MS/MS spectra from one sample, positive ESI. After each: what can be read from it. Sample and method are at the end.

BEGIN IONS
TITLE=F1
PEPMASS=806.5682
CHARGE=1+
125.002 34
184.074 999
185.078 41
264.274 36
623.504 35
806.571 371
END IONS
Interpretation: Level 3: PC 38:6 | C46H80NO8P | [M+H]+. Only the total of carbons and double bonds is known. Elutes at 379 s.
Peak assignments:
184.074 C5H15NO4P+
806.571 precursor

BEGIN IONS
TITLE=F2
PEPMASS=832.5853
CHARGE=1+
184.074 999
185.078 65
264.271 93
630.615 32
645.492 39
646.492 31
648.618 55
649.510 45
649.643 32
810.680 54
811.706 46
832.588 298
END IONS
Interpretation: phosphatidylcholine; PC 40:7; C48H82NO8P; [M+H]+. Only the total of carbons and double bonds is known. Elutes at 379 s.
Peak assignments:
184.074 C5H15NO4P+
832.588 precursor

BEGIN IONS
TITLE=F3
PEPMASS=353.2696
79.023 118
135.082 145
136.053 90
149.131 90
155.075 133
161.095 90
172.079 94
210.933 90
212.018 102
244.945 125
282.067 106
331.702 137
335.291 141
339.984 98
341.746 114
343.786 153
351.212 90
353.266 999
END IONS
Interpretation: Not annotated. Elutes at 385 s.

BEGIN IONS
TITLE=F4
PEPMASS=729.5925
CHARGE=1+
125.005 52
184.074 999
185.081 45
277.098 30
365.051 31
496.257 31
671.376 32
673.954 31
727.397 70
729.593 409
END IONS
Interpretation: Level 3: SM 36:2;O2 | C41H81N2O6P | [M+H]+. Only the total of carbons and double bonds is known. Elutes at 385 s.
Peak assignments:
184.074 C5H15NO4P+
729.593 precursor

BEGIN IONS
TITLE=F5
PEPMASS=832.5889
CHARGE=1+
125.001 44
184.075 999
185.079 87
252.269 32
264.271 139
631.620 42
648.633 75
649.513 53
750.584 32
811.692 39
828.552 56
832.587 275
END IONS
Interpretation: [M+H]+ of PC 40:7, C48H82NO8P (rule-based lipid annotation). Only the total of carbons and double bonds is known. Elutes at 392 s.
Peak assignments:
125.001 C2H6O4P+
184.075 C12H10NO+
631.620 C46H79+
832.587 precursor

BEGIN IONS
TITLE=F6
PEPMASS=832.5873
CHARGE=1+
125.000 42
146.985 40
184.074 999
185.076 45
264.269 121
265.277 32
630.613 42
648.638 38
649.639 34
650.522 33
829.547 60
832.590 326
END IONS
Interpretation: Likely formula C48H82NO8P ([M+H]+, ion C48H83NO8P+). Elutes at 393 s.
Peak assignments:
125.000 C2H6O4P+
184.074 C5H15NO4P+
264.269 C18H34N+
832.590 precursor

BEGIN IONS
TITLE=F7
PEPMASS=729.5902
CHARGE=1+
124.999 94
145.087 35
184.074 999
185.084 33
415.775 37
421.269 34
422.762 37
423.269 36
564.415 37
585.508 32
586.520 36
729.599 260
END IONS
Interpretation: Level 3: SM 36:2;O2 | C41H81N2O6P | [M+H]+. Elutes at 403 s.
Peak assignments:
124.999 C4HN2O3+
184.074 C5H15NO4P+
729.599 precursor

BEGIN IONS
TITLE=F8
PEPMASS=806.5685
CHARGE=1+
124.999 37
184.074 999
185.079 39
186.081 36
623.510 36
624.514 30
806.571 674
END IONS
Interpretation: [M+H]+ of PC 38:6, C46H80NO8P (rule-based lipid annotation). Elutes at 411 s.
Peak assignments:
184.074 C5H15NO4P+
806.571 precursor

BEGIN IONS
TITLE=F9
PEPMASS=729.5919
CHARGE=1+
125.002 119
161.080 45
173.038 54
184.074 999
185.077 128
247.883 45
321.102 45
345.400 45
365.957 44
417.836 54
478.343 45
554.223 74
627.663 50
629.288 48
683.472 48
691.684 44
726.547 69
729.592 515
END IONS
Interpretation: sphingomyelin; SM 36:2;O2; C41H81N2O6P; [M+H]+. Only the total of carbons and double bonds is known. Elutes at 412 s.
Peak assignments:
184.074 C5H15NO4P+
729.592 precursor

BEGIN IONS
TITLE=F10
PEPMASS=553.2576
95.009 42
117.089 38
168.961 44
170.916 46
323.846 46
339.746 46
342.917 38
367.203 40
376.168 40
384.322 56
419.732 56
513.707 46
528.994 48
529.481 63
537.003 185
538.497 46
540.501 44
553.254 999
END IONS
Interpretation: No annotation. Elutes at 419 s.

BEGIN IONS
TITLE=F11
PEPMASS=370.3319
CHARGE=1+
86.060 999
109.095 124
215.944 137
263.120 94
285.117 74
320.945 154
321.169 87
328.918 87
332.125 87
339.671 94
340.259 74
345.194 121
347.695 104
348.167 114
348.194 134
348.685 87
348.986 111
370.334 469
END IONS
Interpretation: The ion is C22H44NO3+. Elutes at 425 s.
Peak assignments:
86.060 C4H8NO+
370.334 precursor

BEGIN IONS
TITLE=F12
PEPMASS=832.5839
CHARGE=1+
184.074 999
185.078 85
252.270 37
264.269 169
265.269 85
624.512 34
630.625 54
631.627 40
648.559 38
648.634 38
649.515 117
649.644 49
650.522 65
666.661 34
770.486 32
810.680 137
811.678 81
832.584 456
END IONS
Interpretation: Level 3: PC 40:7 | C48H82NO8P | [M+H]+. Elutes at 429 s.
Peak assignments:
184.074 C5H15NO4P+
264.269 C18H34N+
649.515 C36H74O7P+
832.584 precursor

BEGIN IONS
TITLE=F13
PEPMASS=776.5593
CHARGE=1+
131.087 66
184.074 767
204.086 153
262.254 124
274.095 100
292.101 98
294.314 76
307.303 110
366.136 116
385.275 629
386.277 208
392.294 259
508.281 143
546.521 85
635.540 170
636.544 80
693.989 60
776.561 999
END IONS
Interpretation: The ion is C45H79NO7P+. Elutes at 430 s.
Peak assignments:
184.074 C5H15NO4P+
262.254 C18H32N+
385.275 C25H37O3+
508.281 C27H43NO6P+
776.561 precursor

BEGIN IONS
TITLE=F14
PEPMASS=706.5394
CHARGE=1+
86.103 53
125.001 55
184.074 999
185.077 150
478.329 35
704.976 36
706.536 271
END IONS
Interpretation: PC 30:0, C38H76NO8P, [M+H]+; phosphatidylcholine by its class-specific fragments. Elutes at 432 s.
Peak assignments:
184.074 C5H15NO4P+
706.536 precursor

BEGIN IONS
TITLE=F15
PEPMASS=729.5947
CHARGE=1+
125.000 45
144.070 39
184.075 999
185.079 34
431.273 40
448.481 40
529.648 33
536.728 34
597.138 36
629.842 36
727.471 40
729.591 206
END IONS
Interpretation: Lipid: SM 36:2;O2 (C41H81N2O6P, [M+H]+). Sum composition; the individual chains are not resolved. Elutes at 433 s.
Peak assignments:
125.000 C2H6O4P+
729.591 precursor

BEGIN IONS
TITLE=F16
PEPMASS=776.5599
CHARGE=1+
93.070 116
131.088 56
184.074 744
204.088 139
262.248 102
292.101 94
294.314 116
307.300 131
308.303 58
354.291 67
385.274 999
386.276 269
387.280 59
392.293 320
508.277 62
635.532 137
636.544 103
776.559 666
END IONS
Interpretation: The ion is C45H79NO7P+. Class: Glycerophospholipids. Elutes at 433 s.
Peak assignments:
93.070 C7H9+
184.074 C5H15NO4P+
307.300 C21H39O+
385.274 C25H37O3+
392.293 C20H43NO4P+
776.559 precursor

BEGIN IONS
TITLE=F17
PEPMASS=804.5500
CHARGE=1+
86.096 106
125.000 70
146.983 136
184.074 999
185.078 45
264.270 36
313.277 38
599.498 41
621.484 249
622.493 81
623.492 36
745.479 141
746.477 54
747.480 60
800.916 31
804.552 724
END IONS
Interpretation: [M+H]+ of PC 38:7, C46H78NO8P. Elutes at 441 s.
Peak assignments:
86.096 C5H12N+
125.000 C2H6O4P+
184.074 C5H15NO4P+
621.484 C34H70O7P+
745.479 C43H70O8P+ (C3H9N lost)
746.477 C42H69NO8P+ (C4H10 lost)
804.552 precursor

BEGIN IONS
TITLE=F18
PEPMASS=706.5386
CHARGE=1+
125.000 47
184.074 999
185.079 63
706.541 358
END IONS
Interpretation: PC 30:0, C38H76NO8P, [M+H]+; phosphatidylcholine by its class-specific fragments. Elutes at 444 s.
Peak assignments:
125.000 C2H6O4P+
184.074 C5H15NO4P+
706.541 precursor

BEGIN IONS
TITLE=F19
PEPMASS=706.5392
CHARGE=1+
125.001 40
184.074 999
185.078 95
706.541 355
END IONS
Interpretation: Level 3: PC 30:0 | C38H76NO8P | [M+H]+. Elutes at 445 s.
Peak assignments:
125.001 C2H6O4P+
184.074 C5H15NO4P+
706.541 precursor

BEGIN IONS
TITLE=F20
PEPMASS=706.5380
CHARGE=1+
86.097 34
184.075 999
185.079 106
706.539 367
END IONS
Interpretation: phosphatidylcholine; PC 30:0; C38H76NO8P; [M+H]+. Elutes at 446 s.
Peak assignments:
184.075 C5H15NO4P+
706.539 precursor

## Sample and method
Species: Mus musculus
Instrument: maXis
Run details: treatment: saline, no Streptococcus; material: brain
Data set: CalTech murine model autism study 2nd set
